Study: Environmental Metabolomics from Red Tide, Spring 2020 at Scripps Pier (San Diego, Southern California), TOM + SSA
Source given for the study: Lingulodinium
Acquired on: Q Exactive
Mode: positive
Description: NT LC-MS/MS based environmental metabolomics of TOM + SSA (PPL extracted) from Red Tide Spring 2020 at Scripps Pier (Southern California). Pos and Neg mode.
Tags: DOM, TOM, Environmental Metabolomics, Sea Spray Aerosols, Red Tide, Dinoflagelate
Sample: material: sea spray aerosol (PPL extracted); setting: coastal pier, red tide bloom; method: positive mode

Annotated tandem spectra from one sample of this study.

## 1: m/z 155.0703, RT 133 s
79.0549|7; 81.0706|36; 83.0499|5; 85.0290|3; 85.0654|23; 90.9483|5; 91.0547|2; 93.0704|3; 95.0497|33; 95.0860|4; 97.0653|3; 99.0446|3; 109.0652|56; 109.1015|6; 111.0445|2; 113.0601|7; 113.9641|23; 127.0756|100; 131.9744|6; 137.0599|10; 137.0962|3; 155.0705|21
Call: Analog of 4-hydroxyphenylacetic acid (O=C(O)Cc1ccc(O)cc1); mass difference +2.0157, +H2. Ion C8H11O3+, neutral C8H10O3. The scaffold is a hypothesis.
Annotated peaks: 79.0549 C6H7+ loss of C2H4O3 | 81.0706 C6H9+ loss of C2H2O3 | 83.0499 C5H7O+ loss of C3H4O2 | 85.0654 C5H9O+ loss of C3H2O2 | 93.0704 C7H9+ loss of CH2O3 | 95.0497 C6H7O+ loss of C2H4O2 | 97.0653 C6H9O+ loss of C2H2O2 | 109.0652 C7H9O+ loss of CH2O2 | 111.0445 C6H7O2+ loss of C2H4O | 113.0601 C6H9O2+ loss of C2H2O | 127.0756 C7H11O2+ loss of CO | 155.0705 C8H11O3+ precursor

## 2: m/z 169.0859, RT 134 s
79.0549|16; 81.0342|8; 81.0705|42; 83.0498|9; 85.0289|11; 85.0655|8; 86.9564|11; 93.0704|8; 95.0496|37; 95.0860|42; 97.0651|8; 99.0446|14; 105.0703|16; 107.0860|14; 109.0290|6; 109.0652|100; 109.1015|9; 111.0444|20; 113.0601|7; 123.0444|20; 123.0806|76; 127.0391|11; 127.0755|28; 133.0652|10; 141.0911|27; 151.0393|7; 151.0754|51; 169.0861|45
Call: Ion formula C9H13O3+; adduct and structure open. Confidence 1.00.
Annotated peaks: 79.0549 C6H7+ loss of C3H6O3 | 81.0342 C5H5O+ loss of C4H8O2 | 81.0705 C6H9+ loss of C3H4O3 | 83.0498 C5H7O+ loss of C4H6O2 | 85.0289 C4H5O2+ loss of C5H8O | 85.0655 C5H9O+ loss of C4H4O2 | 93.0704 C7H9+ loss of C2H4O3 | 95.0496 C6H7O+ loss of C3H6O2 | 95.0860 C7H11+ loss of C2H2O3 | 97.0651 C6H9O+ loss of C3H4O2 | 99.0446 C5H7O2+ loss of C4H6O | 105.0703 C8H9+ loss of CH2O2 + H2O | 107.0860 C8H11+ loss of CH2O3 | 109.0290 C6H5O2+ loss of C3H8O | 109.0652 C7H9O+ loss of C2H4O2 | 111.0444 C6H7O2+ loss of C3H6O | 113.0601 C6H9O2+ loss of C3H4O | 123.0444 C7H7O2+ loss of C2H6O | 123.0806 C8H11O+ loss of CH2O2 | 127.0391 C6H7O3+ loss of C3H6 | 127.0755 C7H11O2+ loss of C2H2O | 133.0652 C9H9O+ loss of 2 H2O | 141.0911 C8H13O2+ loss of CO | 151.0754 C9H11O2+ loss of H2O | 169.0861 C9H13O3+ precursor
Candidates for C9H12O3 [M+H]+, with the chance of each: 3-methyl-2-(3-oxobutyl)-2H-furan-5-one, CC(=O)CCC1OC(=O)C=C1C 0.09 | Epoxyoxophorone, CC1(C)CC(=O)C2OC2(C)C1=O 0.04 | 2-(3-oxobutyl)cyclopentane-1,3-dione, CC(=O)CCC1C(=O)CCC1=O 0.03 | CC(=O)CCC1=C(C)COC1=O (in silico) 0.03 | something else 0.81

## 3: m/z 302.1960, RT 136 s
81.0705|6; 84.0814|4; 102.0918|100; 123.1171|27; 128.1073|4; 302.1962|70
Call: Ion C15H28NO5+, likely [M+H]+ of C15H27NO5; structure open. Confidence 0.99.
Annotated peaks: 81.0705 C6H9+ | 84.0814 C5H10N+ | 102.0918 C5H12NO+ | 123.1171 C9H15+ loss of C6H13NO5 | 302.1962 C15H28NO5+ precursor
Candidates for C15H27NO5 [M+H]+, with the chance of each: CC1(C)CC(OC(=O)CCC(=O)O)CC(C)(C)N1CCO 0.54 | CC1(C)CC(O)CC(C)(C)N1CCOC(=O)CCC(=O)O 0.05 | CCON1C(C)(C)CC(OC(=O)CCC(=O)O)CC1(C)C 0.04 | CC(O)N1C(C)(C)CC(OC(=O)CCC(=O)O)CC1(C)C 0.03 | something else 0.34

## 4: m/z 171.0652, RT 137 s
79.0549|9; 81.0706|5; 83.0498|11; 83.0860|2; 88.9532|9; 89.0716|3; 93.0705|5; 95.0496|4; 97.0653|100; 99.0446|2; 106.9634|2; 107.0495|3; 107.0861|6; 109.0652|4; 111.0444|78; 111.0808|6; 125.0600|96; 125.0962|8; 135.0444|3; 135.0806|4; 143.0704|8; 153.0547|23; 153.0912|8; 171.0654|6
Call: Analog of Terrein (CCCC1CC(=O)C(=O)C1=O); mass difference +15.9949, +O. So [M+H]+ of C8H10O4. The scaffold is a hypothesis.
Annotated peaks: 79.0549 C6H7+ loss of C2H4O4 | 81.0706 C6H9+ loss of C2H2O4 | 83.0498 C5H7O+ loss of C3H4O3 | 93.0705 C7H9+ loss of CH2O4 | 95.0496 C6H7O+ loss of C2H4O3 | 97.0653 C6H9O+ loss of C2H2O3 | 99.0446 C5H7O2+ loss of C3H4O2 | 107.0495 C7H7O+ loss of CH2O2 + H2O | 109.0652 C7H9O+ loss of CH2O3 | 111.0444 C6H7O2+ loss of C2H4O2 | 125.0600 C7H9O2+ loss of CH2O2 | 135.0444 C8H7O2+ loss of 2 H2O | 143.0704 C7H11O3+ loss of CO | 153.0547 C8H9O3+ loss of H2O | 171.0654 C8H11O4+ precursor

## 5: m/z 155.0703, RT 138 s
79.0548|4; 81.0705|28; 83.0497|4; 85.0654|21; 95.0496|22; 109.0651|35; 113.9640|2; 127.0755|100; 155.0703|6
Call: Ion formula C8H11O3+; adduct and structure open. Confidence 1.00.
Annotated peaks: 79.0548 C6H7+ loss of C2H4O3 | 81.0705 C6H9+ loss of C2H2O3 | 85.0654 C5H9O+ loss of C3H2O2 | 95.0496 C6H7O+ loss of C2H4O2 | 109.0651 C7H9O+ loss of CH2O2 | 127.0755 C7H11O2+ loss of CO | 155.0703 C8H11O3+ precursor

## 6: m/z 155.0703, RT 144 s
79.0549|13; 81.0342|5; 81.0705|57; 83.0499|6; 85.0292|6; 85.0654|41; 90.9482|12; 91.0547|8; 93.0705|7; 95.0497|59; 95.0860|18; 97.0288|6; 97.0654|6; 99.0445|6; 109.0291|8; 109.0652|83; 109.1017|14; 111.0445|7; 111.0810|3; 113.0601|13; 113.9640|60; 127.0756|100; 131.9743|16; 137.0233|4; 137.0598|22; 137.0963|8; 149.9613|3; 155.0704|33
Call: Ion formula C8H11O3+; adduct and structure open. Confidence 0.99.
Annotated peaks: 79.0549 C6H7+ loss of C2H4O3 | 81.0342 C5H5O+ loss of C3H6O2 | 81.0705 C6H9+ loss of C2H2O3 | 83.0499 C5H7O+ loss of C3H4O2 | 85.0292 C4H5O2+ loss of C4H6O | 85.0654 C5H9O+ loss of C3H2O2 | 91.0547 C7H7+ loss of CH2O2 + H2O | 93.0705 C7H9+ loss of CH2O3 | 95.0497 C6H7O+ loss of C2H4O2 | 97.0288 C5H5O2+ loss of C3H6O | 97.0654 C6H9O+ loss of C2H2O2 | 99.0445 C5H7O2+ loss of C3H4O | 109.0291 C6H5O2+ loss of C2H6O | 109.0652 C7H9O+ loss of CH2O2 | 111.0445 C6H7O2+ loss of C2H4O | 113.0601 C6H9O2+ loss of C2H2O | 127.0756 C7H11O2+ loss of CO | 137.0598 C8H9O2+ loss of H2O | 155.0704 C8H11O3+ precursor

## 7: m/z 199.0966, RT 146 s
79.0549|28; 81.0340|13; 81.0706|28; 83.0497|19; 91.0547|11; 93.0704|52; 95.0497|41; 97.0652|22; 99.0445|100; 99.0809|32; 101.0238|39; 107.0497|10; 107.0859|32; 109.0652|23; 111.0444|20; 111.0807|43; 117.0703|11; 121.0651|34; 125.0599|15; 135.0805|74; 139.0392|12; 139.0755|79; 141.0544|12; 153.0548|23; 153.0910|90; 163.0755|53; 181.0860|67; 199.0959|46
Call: Ion C10H15O4+, likely [M+H]+ of C10H14O4; structure open. Confidence 0.88.
Annotated peaks: 79.0549 C6H7+ loss of C4H8O4 | 81.0340 C5H5O+ loss of C5H10O3 | 81.0706 C6H9+ loss of C4H6O4 | 83.0497 C5H7O+ loss of C5H8O3 | 91.0547 C7H7+ loss of C3H8O4 | 93.0704 C7H9+ loss of C3H6O4 | 95.0497 C6H7O+ loss of C4H8O3 | 97.0652 C6H9O+ loss of C4H6O3 | 99.0445 C5H7O2+ loss of C5H8O2 | 99.0809 C6H11O+ loss of C4H4O3 | 101.0238 C4H5O3+ loss of C6H10O | 107.0497 C7H7O+ loss of C3H8O3 | 107.0859 C8H11+ loss of C2H4O4 | 109.0652 C7H9O+ loss of C3H6O3 | 111.0444 C6H7O2+ loss of C4H8O2 | 111.0807 C7H11O+ loss of C3H4O3 | 117.0703 C9H9+ loss of CH6O4 | 121.0651 C8H9O+ loss of C2H6O3 | 125.0599 C7H9O2+ loss of C3H6O2 | 135.0805 C9H11O+ loss of CH2O2 + H2O | 139.0392 C7H7O3+ loss of C3H8O | 139.0755 C8H11O2+ loss of C2H4O2 | 141.0544 C7H9O3+ loss of C3H6O | 153.0548 C8H9O3+ loss of C2H6O | 153.0910 C9H13O2+ loss of CH2O2 | 163.0755 C10H11O2+ loss of 2 H2O | 181.0860 C10H13O3+ loss of H2O | 199.0959 C10H15O4+ precursor

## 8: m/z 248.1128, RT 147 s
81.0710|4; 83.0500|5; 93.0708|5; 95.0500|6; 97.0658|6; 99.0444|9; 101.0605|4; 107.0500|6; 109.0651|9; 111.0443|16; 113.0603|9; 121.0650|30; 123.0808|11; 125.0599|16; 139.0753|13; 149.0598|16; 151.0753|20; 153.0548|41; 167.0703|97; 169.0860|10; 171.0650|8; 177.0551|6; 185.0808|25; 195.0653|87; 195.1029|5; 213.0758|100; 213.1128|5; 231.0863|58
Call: Ion C10H18NO6+, likely [M+NH4]+ of C10H14O6; structure open. Confidence 0.99.
Annotated peaks: 81.0710 C6H9+ loss of C4H9NO6 | 83.0500 C5H7O+ loss of C5H11NO5 | 93.0708 C7H9+ loss of C3H9NO6 | 95.0500 C6H7O+ loss of C4H11NO5 | 97.0658 C6H9O+ loss of C4H9NO5 | 99.0444 C5H7O2+ loss of C5H11NO4 | 101.0605 C5H9O2+ loss of C5H9NO4 | 107.0500 C7H7O+ loss of C3H11NO5 | 109.0651 C7H9O+ loss of C3H9NO5 | 111.0443 C6H7O2+ loss of C4H11NO4 | 113.0603 C6H9O2+ loss of C4H9NO4 | 121.0650 C8H9O+ loss of C2H9NO5 | 123.0808 C8H11O+ loss of C2H7NO5 | 125.0599 C7H9O2+ loss of C3H9NO4 | 139.0753 C8H11O2+ loss of C2H7NO4 | 149.0598 C9H9O2+ loss of CH9NO4 | 151.0753 C9H11O2+ loss of CH7NO4 | 153.0548 C8H9O3+ loss of C2H9NO3 | 167.0703 C9H11O3+ loss of CH7NO3 | 169.0860 C9H13O3+ loss of CH5NO3 | 171.0650 C8H11O4+ loss of C2H7NO2 | 177.0551 C10H9O3+ loss of H9NO3 | 185.0808 C9H13O4+ loss of CH5NO2 | 195.0653 C10H11O4+ loss of 2 H2O + NH3 | 213.0758 C10H13O5+ loss of H2O + NH3 | 231.0863 C10H15O6+ loss of NH3

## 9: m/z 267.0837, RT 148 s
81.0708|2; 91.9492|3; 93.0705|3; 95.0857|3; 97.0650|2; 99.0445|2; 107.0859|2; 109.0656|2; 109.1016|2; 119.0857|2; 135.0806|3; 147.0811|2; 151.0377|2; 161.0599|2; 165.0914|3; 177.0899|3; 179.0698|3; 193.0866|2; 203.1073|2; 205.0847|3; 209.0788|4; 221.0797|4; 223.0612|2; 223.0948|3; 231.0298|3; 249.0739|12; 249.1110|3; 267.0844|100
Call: Ion formula C11H16NaO6+; adduct and structure open. Confidence 0.91.
Annotated peaks: 81.0708 C6H9+ loss of C5H7NaO6 | 93.0705 C7H9+ loss of C4H7NaO6 | 95.0857 C7H11+ loss of C4H5NaO6 | 97.0650 C6H9O+ loss of C5H7NaO5 | 99.0445 C5H7O2+ loss of C6H9NaO4 | 107.0859 C8H11+ loss of C3H5NaO6 | 109.0656 C7H9O+ loss of C4H7NaO5 | 109.1016 C8H13+ loss of C3H3NaO6 | 119.0857 C9H11+ loss of C2H5NaO6 | 135.0806 C9H11O+ loss of C2H5NaO5 | 147.0811 C10H11O+ loss of CH5NaO5 | 151.0377 C6H8NaO3+ loss of C5H8O3 | 161.0599 C10H9O2+ loss of CH7NaO4 | 165.0914 C10H13O2+ loss of CH3NaO4 | 177.0899 C9H14NaO2+ loss of C2H2O4 | 179.0698 C10H11O3+ loss of CH5NaO3 | 193.0866 C11H13O3+ loss of H3NaO3 | 205.0847 C10H14NaO3+ loss of CH2O3 | 209.0788 C9H14NaO4+ loss of C2H2O2 | 221.0797 C10H14NaO4+ loss of CH2O2 | 223.0948 C10H16NaO4+ loss of CO2 | 249.0739 C11H14NaO5+ loss of H2O | 267.0844 C11H16NaO6+ precursor

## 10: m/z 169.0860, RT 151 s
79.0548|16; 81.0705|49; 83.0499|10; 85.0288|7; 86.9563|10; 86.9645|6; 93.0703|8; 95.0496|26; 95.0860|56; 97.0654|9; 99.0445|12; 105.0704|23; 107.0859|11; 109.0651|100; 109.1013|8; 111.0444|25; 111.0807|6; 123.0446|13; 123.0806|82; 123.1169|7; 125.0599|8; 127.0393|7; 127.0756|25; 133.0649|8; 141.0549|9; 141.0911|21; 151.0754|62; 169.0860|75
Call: Ion formula C9H13O3+; adduct and structure open. Confidence 1.00.
Annotated peaks: 79.0548 C6H7+ loss of C3H6O3 | 81.0705 C6H9+ loss of C3H4O3 | 83.0499 C5H7O+ loss of C4H6O2 | 85.0288 C4H5O2+ loss of C5H8O | 93.0703 C7H9+ loss of C2H4O3 | 95.0496 C6H7O+ loss of C3H6O2 | 95.0860 C7H11+ loss of C2H2O3 | 97.0654 C6H9O+ loss of C3H4O2 | 99.0445 C5H7O2+ loss of C4H6O | 105.0704 C8H9+ loss of CH2O2 + H2O | 107.0859 C8H11+ loss of CH2O3 | 109.0651 C7H9O+ loss of C2H4O2 | 111.0444 C6H7O2+ loss of C3H6O | 111.0807 C7H11O+ loss of C2H2O2 | 123.0446 C7H7O2+ loss of C2H6O | 123.0806 C8H11O+ loss of CH2O2 | 125.0599 C7H9O2+ loss of C2H4O | 127.0393 C6H7O3+ loss of C3H6 | 127.0756 C7H11O2+ loss of C2H2O | 133.0649 C9H9O+ loss of 2 H2O | 141.0549 C7H9O3+ loss of C2H4 | 141.0911 C8H13O2+ loss of CO | 151.0754 C9H11O2+ loss of H2O | 169.0860 C9H13O3+ precursor

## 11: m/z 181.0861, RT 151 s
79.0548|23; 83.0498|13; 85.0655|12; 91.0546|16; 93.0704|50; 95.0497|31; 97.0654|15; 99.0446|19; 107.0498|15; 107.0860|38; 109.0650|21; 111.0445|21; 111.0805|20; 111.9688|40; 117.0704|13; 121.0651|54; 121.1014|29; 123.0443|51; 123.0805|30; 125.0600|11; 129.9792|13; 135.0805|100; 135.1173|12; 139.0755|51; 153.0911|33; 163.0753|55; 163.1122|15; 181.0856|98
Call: Ion formula C10H13O3+; adduct and structure open. Confidence 1.00.
Annotated peaks: 79.0548 C6H7+ loss of C4H6O3 | 83.0498 C5H7O+ loss of C5H6O2 | 85.0655 C5H9O+ loss of C5H4O2 | 91.0546 C7H7+ loss of C3H6O3 | 93.0704 C7H9+ loss of C3H4O3 | 95.0497 C6H7O+ loss of C4H6O2 | 97.0654 C6H9O+ loss of C4H4O2 | 99.0446 C5H7O2+ loss of C5H6O | 107.0498 C7H7O+ loss of C3H6O2 | 107.0860 C8H11+ loss of C2H2O3 | 109.0650 C7H9O+ loss of C3H4O2 | 111.0445 C6H7O2+ loss of C4H6O | 111.0805 C7H11O+ loss of C3H2O2 | 117.0704 C9H9+ loss of CH2O2 + H2O | 121.0651 C8H9O+ loss of C2H4O2 | 123.0443 C7H7O2+ loss of C3H6O | 123.0805 C8H11O+ loss of C2H2O2 | 125.0600 C7H9O2+ loss of C3H4O | 135.0805 C9H11O+ loss of CH2O2 | 139.0755 C8H11O2+ loss of C2H2O | 153.0911 C9H13O2+ loss of CO | 163.0753 C10H11O2+ loss of H2O | 181.0856 C10H13O3+ precursor

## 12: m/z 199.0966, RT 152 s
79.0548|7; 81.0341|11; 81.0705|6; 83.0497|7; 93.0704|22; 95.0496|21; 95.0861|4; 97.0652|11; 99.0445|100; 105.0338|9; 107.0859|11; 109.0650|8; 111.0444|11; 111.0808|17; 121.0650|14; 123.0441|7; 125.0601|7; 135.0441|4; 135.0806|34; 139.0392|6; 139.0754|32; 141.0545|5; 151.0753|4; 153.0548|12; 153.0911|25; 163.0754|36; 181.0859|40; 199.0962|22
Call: Ion C10H15O4+, likely [M+H]+ of C10H14O4; structure open. Confidence 0.88.
Annotated peaks: 79.0548 C6H7+ loss of C4H8O4 | 81.0341 C5H5O+ loss of C5H10O3 | 81.0705 C6H9+ loss of C4H6O4 | 83.0497 C5H7O+ loss of C5H8O3 | 93.0704 C7H9+ loss of C3H6O4 | 95.0496 C6H7O+ loss of C4H8O3 | 97.0652 C6H9O+ loss of C4H6O3 | 99.0445 C5H7O2+ loss of C5H8O2 | 105.0338 C7H5O+ loss of C3H10O3 | 107.0859 C8H11+ loss of C2H4O4 | 109.0650 C7H9O+ loss of C3H6O3 | 111.0444 C6H7O2+ loss of C4H8O2 | 111.0808 C7H11O+ loss of C3H4O3 | 121.0650 C8H9O+ loss of C2H6O3 | 123.0441 C7H7O2+ loss of C3H8O2 | 125.0601 C7H9O2+ loss of C3H6O2 | 135.0441 C8H7O2+ loss of C2H8O2 | 135.0806 C9H11O+ loss of CH2O2 + H2O | 139.0392 C7H7O3+ loss of C3H8O | 139.0754 C8H11O2+ loss of C2H4O2 | 141.0545 C7H9O3+ loss of C3H6O | 151.0753 C9H11O2+ loss of CH4O2 | 153.0548 C8H9O3+ loss of C2H6O | 153.0911 C9H13O2+ loss of CH2O2 | 163.0754 C10H11O2+ loss of 2 H2O | 181.0859 C10H13O3+ loss of H2O | 199.0962 C10H15O4+ precursor

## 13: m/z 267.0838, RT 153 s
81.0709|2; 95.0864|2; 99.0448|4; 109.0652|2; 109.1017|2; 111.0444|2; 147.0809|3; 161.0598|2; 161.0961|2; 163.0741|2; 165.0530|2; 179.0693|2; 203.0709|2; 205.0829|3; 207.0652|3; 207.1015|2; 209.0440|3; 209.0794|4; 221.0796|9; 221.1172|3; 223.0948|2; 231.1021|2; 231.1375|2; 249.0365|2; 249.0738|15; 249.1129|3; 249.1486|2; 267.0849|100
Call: Ion C11H16NaO6+, likely [M+Na]+ of C11H16O6; structure open. Confidence 0.96.
Annotated peaks: 81.0709 C6H9+ loss of C5H7NaO6 | 95.0864 C7H11+ loss of C4H5NaO6 | 99.0448 C5H7O2+ loss of C6H9NaO4 | 109.0652 C7H9O+ loss of C4H7NaO5 | 109.1017 C8H13+ loss of C3H3NaO6 | 111.0444 C6H7O2+ loss of C5H9NaO4 | 147.0809 C10H11O+ loss of CH5NaO5 | 161.0598 C10H9O2+ loss of CH7NaO4 | 163.0741 C8H12NaO2+ loss of C3H4O4 | 165.0530 C7H10NaO3+ loss of C4H6O3 | 179.0693 C8H12NaO3+ loss of C3H4O3 | 207.0652 C11H11O4+ loss of H5NaO2 | 209.0794 C9H14NaO4+ loss of C2H2O2 | 221.0796 C10H14NaO4+ loss of CH2O2 | 223.0948 C10H16NaO4+ loss of CO2 | 249.0738 C11H14NaO5+ loss of H2O | 267.0849 C11H16NaO6+ precursor

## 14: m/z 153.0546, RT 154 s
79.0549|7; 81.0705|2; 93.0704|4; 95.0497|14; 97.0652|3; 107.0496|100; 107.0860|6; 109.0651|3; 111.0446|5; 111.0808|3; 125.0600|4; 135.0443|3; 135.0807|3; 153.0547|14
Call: Ion formula C8H9O3+; adduct and structure open. Confidence 1.00.
Annotated peaks: 79.0549 C6H7+ loss of C2H2O3 | 95.0497 C6H7O+ loss of C2H2O2 | 107.0496 C7H7O+ loss of CH2O2 | 111.0446 C6H7O2+ loss of C2H2O | 153.0547 C8H9O3+ precursor

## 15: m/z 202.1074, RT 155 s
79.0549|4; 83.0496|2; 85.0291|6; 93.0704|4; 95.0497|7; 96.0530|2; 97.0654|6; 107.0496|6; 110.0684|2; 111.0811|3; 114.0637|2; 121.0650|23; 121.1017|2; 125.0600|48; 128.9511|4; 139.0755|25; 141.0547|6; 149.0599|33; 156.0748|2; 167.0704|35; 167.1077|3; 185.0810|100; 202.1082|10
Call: Ion formula C9H16NO4+; adduct and structure open. Confidence 1.00.
Annotated peaks: 79.0549 C6H7+ loss of C3H9NO4 | 85.0291 C4H5O2+ loss of C5H11NO2 | 95.0497 C6H7O+ loss of C3H9NO3 | 97.0654 C6H9O+ loss of C3H7NO3 | 107.0496 C7H7O+ loss of C2H9NO3 | 121.0650 C8H9O+ loss of CH7NO3 | 125.0600 C7H9O2+ loss of C2H7NO2 | 139.0755 C8H11O2+ loss of CH5NO2 | 141.0547 C7H9O3+ loss of C2H7NO | 149.0599 C9H9O2+ loss of 2 H2O + NH3 | 167.0704 C9H11O3+ loss of H2O + NH3 | 185.0810 C9H13O4+ loss of NH3 | 202.1082 C9H16NO4+ precursor

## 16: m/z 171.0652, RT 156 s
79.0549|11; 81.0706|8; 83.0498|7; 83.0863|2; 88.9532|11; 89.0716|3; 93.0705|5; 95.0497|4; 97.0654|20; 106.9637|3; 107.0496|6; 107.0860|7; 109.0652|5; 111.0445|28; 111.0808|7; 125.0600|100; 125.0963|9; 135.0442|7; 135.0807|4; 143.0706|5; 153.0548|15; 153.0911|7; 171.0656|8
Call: Ion formula C8H11O4+; adduct and structure open. Confidence 1.00.
Annotated peaks: 79.0549 C6H7+ loss of C2H4O4 | 81.0706 C6H9+ loss of C2H2O4 | 83.0498 C5H7O+ loss of C3H4O3 | 93.0705 C7H9+ loss of CH2O4 | 95.0497 C6H7O+ loss of C2H4O3 | 97.0654 C6H9O+ loss of C2H2O3 | 107.0496 C7H7O+ loss of CH2O2 + H2O | 109.0652 C7H9O+ loss of CH2O3 | 111.0445 C6H7O2+ loss of C2H4O2 | 125.0600 C7H9O2+ loss of CH2O2 | 135.0442 C8H7O2+ loss of 2 H2O | 143.0706 C7H11O3+ loss of CO | 153.0548 C8H9O3+ loss of H2O | 171.0656 C8H11O4+ precursor

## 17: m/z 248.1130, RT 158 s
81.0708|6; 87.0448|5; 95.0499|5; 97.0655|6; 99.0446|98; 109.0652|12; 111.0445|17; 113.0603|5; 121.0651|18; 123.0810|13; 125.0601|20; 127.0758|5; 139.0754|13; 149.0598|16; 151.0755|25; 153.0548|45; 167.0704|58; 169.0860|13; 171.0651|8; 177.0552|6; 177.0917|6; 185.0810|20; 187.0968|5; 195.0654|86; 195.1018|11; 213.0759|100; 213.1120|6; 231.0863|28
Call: Ion C10H18NO6+, likely [M+NH4]+ of C10H14O6; structure open. Confidence 0.98.
Annotated peaks: 81.0708 C6H9+ loss of C4H9NO6 | 87.0448 C4H7O2+ loss of C6H11NO4 | 95.0499 C6H7O+ loss of C4H11NO5 | 97.0655 C6H9O+ loss of C4H9NO5 | 99.0446 C5H7O2+ loss of C5H11NO4 | 109.0652 C7H9O+ loss of C3H9NO5 | 111.0445 C6H7O2+ loss of C4H11NO4 | 113.0603 C6H9O2+ loss of C4H9NO4 | 121.0651 C8H9O+ loss of C2H9NO5 | 123.0810 C8H11O+ loss of C2H7NO5 | 125.0601 C7H9O2+ loss of C3H9NO4 | 127.0758 C7H11O2+ loss of C3H7NO4 | 139.0754 C8H11O2+ loss of C2H7NO4 | 149.0598 C9H9O2+ loss of CH9NO4 | 151.0755 C9H11O2+ loss of CH7NO4 | 153.0548 C8H9O3+ loss of C2H9NO3 | 167.0704 C9H11O3+ loss of CH7NO3 | 169.0860 C9H13O3+ loss of CH5NO3 | 171.0651 C8H11O4+ loss of C2H7NO2 | 177.0552 C10H9O3+ loss of H9NO3 | 185.0810 C9H13O4+ loss of CH5NO2 | 187.0968 C9H15O4+ loss of CH3NO2 | 195.0654 C10H11O4+ loss of 2 H2O + NH3 | 213.0759 C10H13O5+ loss of H2O + NH3 | 231.0863 C10H15O6+ loss of NH3

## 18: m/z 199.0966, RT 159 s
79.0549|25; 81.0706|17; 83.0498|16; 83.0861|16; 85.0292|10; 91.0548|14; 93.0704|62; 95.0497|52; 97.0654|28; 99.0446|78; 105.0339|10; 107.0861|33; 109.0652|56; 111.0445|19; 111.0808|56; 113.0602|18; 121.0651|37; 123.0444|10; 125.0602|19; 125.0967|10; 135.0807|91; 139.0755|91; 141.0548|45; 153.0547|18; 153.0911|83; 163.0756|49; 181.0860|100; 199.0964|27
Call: Ion formula C10H15O4+; adduct and structure open. Confidence 1.00.
Annotated peaks: 79.0549 C6H7+ loss of C4H8O4 | 81.0706 C6H9+ loss of C4H6O4 | 83.0498 C5H7O+ loss of C5H8O3 | 83.0861 C6H11+ loss of C4H4O4 | 85.0292 C4H5O2+ loss of C6H10O2 | 91.0548 C7H7+ loss of C3H8O4 | 93.0704 C7H9+ loss of C3H6O4 | 95.0497 C6H7O+ loss of C4H8O3 | 97.0654 C6H9O+ loss of C4H6O3 | 99.0446 C5H7O2+ loss of C5H8O2 | 105.0339 C7H5O+ loss of C3H10O3 | 107.0861 C8H11+ loss of C2H4O4 | 109.0652 C7H9O+ loss of C3H6O3 | 111.0445 C6H7O2+ loss of C4H8O2 | 111.0808 C7H11O+ loss of C3H4O3 | 113.0602 C6H9O2+ loss of C4H6O2 | 121.0651 C8H9O+ loss of C2H6O3 | 123.0444 C7H7O2+ loss of C3H8O2 | 125.0602 C7H9O2+ loss of C3H6O2 | 125.0967 C8H13O+ loss of C2H2O3 | 135.0807 C9H11O+ loss of CH2O2 + H2O | 139.0755 C8H11O2+ loss of C2H4O2 | 141.0548 C7H9O3+ loss of C3H6O | 153.0547 C8H9O3+ loss of C2H6O | 153.0911 C9H13O2+ loss of CH2O2 | 163.0756 C10H11O2+ loss of 2 H2O | 181.0860 C10H13O3+ loss of H2O | 199.0964 C10H15O4+ precursor

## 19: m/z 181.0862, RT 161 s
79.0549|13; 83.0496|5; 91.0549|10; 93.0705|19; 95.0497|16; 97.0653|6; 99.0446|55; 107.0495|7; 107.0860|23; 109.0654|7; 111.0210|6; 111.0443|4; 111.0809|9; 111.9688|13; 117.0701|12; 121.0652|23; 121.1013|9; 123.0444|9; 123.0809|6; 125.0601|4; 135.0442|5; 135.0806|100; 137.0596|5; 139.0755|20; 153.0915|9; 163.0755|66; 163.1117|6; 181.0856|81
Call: Ion formula C10H13O3+; adduct and structure open. Confidence 1.00.
Annotated peaks: 79.0549 C6H7+ loss of C4H6O3 | 83.0496 C5H7O+ loss of C5H6O2 | 91.0549 C7H7+ loss of C3H6O3 | 93.0705 C7H9+ loss of C3H4O3 | 95.0497 C6H7O+ loss of C4H6O2 | 97.0653 C6H9O+ loss of C4H4O2 | 99.0446 C5H7O2+ loss of C5H6O | 107.0495 C7H7O+ loss of C3H6O2 | 107.0860 C8H11+ loss of C2H2O3 | 109.0654 C7H9O+ loss of C3H4O2 | 111.0443 C6H7O2+ loss of C4H6O | 111.0809 C7H11O+ loss of C3H2O2 | 117.0701 C9H9+ loss of CH2O2 + H2O | 121.0652 C8H9O+ loss of C2H4O2 | 123.0444 C7H7O2+ loss of C3H6O | 123.0809 C8H11O+ loss of C2H2O2 | 125.0601 C7H9O2+ loss of C3H4O | 135.0442 C8H7O2+ loss of C2H6O | 135.0806 C9H11O+ loss of CH2O2 | 137.0596 C8H9O2+ loss of C2H4O | 139.0755 C8H11O2+ loss of C2H2O | 153.0915 C9H13O2+ loss of CO | 163.0755 C10H11O2+ loss of H2O | 181.0856 C10H13O3+ precursor

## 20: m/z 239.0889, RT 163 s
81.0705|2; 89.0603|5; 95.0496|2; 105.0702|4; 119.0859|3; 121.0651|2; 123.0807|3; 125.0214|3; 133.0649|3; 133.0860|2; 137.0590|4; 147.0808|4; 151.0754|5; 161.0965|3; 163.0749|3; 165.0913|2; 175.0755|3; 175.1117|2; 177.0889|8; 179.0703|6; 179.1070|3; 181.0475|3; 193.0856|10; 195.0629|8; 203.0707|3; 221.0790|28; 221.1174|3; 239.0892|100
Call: Ion C10H16NaO5+, likely [M+Na]+ of C10H16O5; structure open. Confidence 0.93.
Annotated peaks: 81.0705 C6H9+ loss of C4H7NaO5 | 89.0603 C4H9O2+ loss of C6H7NaO3 | 95.0496 C6H7O+ loss of C4H9NaO4 | 105.0702 C8H9+ loss of C2H7NaO5 | 119.0859 C9H11+ loss of CH5NaO5 | 121.0651 C8H9O+ loss of C2H7NaO4 | 123.0807 C8H11O+ loss of C2H5NaO4 | 125.0214 C4H6NaO3+ loss of C6H10O2 | 133.0649 C9H9O+ loss of CH7NaO4 | 133.0860 C6H13O3+ loss of C4H3NaO2 | 147.0808 C10H11O+ loss of H5NaO4 | 151.0754 C9H11O2+ loss of CH5NaO3 | 163.0749 C10H11O2+ loss of H5NaO3 | 165.0913 C10H13O2+ loss of H3NaO3 | 177.0889 C9H14NaO2+ loss of CH2O3 | 179.0703 C10H11O3+ loss of H5NaO2 | 181.0475 C7H10NaO4+ loss of C3H6O | 195.0629 C8H12NaO4+ loss of C2H4O | 221.0790 C10H14NaO4+ loss of H2O | 239.0892 C10H16NaO5+ precursor

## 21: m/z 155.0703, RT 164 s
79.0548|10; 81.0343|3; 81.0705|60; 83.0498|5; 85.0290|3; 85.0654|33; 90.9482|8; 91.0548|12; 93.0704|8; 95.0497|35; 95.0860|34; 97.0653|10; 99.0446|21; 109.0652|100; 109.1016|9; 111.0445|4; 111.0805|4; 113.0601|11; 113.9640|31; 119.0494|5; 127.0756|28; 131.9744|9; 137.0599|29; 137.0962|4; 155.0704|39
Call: Ion formula C8H11O3+; adduct and structure open. Possibly formed in the source. Confidence 0.99.
Annotated peaks: 79.0548 C6H7+ loss of C2H4O3 | 81.0705 C6H9+ loss of C2H2O3 | 83.0498 C5H7O+ loss of C3H4O2 | 85.0654 C5H9O+ loss of C3H2O2 | 91.0548 C7H7+ loss of CH2O2 + H2O | 93.0704 C7H9+ loss of CH2O3 | 95.0497 C6H7O+ loss of C2H4O2 | 97.0653 C6H9O+ loss of C2H2O2 | 99.0446 C5H7O2+ loss of C3H4O | 109.0652 C7H9O+ loss of CH2O2 | 111.0445 C6H7O2+ loss of C2H4O | 111.0805 C7H11O+ loss of CO2 | 113.0601 C6H9O2+ loss of C2H2O | 119.0494 C8H7O+ loss of 2 H2O | 127.0756 C7H11O2+ loss of CO | 137.0599 C8H9O2+ loss of H2O | 155.0704 C8H11O3+ precursor

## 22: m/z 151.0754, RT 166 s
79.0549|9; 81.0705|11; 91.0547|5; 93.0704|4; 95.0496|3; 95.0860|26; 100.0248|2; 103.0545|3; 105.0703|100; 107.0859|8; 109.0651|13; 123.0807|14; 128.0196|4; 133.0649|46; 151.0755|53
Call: Ion formula C9H11O2+; adduct and structure open. Confidence 1.00.
Annotated peaks: 79.0549 C6H7+ loss of C3H4O2 | 81.0705 C6H9+ loss of C3H2O2 | 91.0547 C7H7+ loss of C2H4O2 | 95.0860 C7H11+ loss of C2O2 | 105.0703 C8H9+ loss of CH2O2 | 107.0859 C8H11+ loss of CO2 | 109.0651 C7H9O+ loss of C2H2O | 123.0807 C8H11O+ loss of CO | 133.0649 C9H9O+ loss of H2O | 151.0755 C9H11O2+ precursor
